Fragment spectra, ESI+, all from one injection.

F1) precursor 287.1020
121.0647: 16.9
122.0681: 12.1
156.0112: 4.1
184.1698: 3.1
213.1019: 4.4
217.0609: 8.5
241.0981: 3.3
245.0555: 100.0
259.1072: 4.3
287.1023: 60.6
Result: The ion is C15H15N2O4+. Confidence 0.95. RT = 159 s.
Peak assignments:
  121.0647 = C8H9O+
  213.1019 = C13H13N2O+ loss of C2H2O3
  217.0609 = C11H9N2O3+ loss of C4H6O
  245.0555 = C12H9N2O4+ loss of C3H6
  259.1072 = C14H15N2O3+ loss of CO
  287.1023 = C15H15N2O4+ (precursor)

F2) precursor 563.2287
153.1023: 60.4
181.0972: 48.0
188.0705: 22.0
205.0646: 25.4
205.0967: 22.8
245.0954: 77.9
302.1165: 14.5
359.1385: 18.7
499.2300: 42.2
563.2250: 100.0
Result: Ion C25H35N6O7S+, likely [M+H]+ of C25H34N6O7S; structure open. Confidence 0.91. RT = 109 s.
Peak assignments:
  153.1023 = C8H13N2O+
  181.0972 = C9H13N2O2+
  188.0705 = C11H10NO2+
  205.0967 = C11H13N2O2+
  499.2300 = C24H31N6O6+ loss of CH4OS
  563.2250 = C25H35N6O7S+ (precursor)
Structure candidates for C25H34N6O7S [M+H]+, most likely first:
  CS(=O)CCC(NC(=O)C1CCCN1)C(=O)NCC(=O)NCC(=O)NC(Cc1c[nH]c2ccccc12)C(=O)O (in silico) (22%)
  none of these (78%)

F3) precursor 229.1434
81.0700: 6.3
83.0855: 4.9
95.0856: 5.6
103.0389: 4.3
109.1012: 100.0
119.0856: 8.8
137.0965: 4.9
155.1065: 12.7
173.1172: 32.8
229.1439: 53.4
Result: The ion is C12H21O4+. Confidence 1.00. RT = 152 s.
Peak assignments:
  81.0700 = C6H9+
  83.0855 = C6H11+
  95.0856 = C7H11+
  103.0389 = C4H7O3+
  109.1012 = C8H13+
  119.0856 = C9H11+
  137.0965 = C9H13O+ loss of C3H8O3
  155.1065 = C9H15O2+ loss of C3H6O2
  173.1172 = C9H17O3+ loss of C3H4O
  229.1439 = C12H21O4+ (precursor)

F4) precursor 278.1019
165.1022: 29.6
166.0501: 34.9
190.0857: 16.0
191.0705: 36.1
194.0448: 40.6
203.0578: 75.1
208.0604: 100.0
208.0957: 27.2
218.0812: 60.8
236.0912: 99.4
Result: The ion is C14H16NO5+. Confidence 0.97. RT = 142 s.
Peak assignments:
  166.0501 = C8H8NO3+
  190.0857 = C11H12NO2+ loss of C3H4O3
  191.0705 = C11H11O3+ loss of C3H5NO2
  194.0448 = C9H8NO4+ loss of C5H8O
  203.0578 = C11H9NO3+•
  208.0604 = C10H10NO4+ loss of C4H6O
  208.0957 = C11H14NO3+ loss of C3H2O2
  218.0812 = C12H12NO3+ loss of C2H4O2
  236.0912 = C12H14NO4+ loss of C2H2O

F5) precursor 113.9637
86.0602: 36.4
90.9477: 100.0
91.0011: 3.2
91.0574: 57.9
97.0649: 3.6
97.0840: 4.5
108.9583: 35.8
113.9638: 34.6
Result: No annotation. RT = 116 s

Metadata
Organism or sample type: Homo sapiens
MS platform: Q Exactive
Sample: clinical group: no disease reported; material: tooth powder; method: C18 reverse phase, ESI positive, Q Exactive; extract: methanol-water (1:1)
Title: phase2 1000 teeth
